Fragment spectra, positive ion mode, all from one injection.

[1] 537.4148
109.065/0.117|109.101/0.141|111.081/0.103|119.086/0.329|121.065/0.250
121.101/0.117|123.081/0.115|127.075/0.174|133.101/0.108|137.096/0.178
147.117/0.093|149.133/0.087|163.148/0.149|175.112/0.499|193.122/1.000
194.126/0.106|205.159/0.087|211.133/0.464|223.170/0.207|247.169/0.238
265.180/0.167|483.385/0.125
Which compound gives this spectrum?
Fragment formulas: 193.122 C12H17O2+, 175.112 C12H15O+. Ion formula C32H57O6+; adduct and structure open. RT = 448 s

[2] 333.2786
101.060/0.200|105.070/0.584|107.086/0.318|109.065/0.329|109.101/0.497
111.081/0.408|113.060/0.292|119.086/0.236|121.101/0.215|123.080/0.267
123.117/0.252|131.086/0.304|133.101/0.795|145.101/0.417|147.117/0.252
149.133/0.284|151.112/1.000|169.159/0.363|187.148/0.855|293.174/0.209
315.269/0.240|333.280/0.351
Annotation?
Ion formula C22H37O2+; adduct and structure open. RT = 448 s

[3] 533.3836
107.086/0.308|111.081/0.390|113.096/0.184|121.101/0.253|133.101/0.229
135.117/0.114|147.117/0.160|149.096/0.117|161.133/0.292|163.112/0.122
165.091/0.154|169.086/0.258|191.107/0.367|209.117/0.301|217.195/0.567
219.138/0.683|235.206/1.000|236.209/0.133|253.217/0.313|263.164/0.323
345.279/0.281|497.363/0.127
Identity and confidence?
Assigned ions: 235.206 C16H27O+, 219.138 C14H19O2+, 217.195 C16H25+, 111.081 C7H11O+. Ion formula C32H53O6+; adduct and structure open. RT = 450 s

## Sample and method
Source: Variovorax sp. YR750
Acquired on: Q Exactive
Medium: R2A
Material: culture supernatant
Method: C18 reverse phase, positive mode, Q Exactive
Strain: Variovorax sp. YR750
Extract: methanol-water (1:1)
Study: Populus trees 153 microbial isolates
Keywords: Populus tree, Plant-microbiome
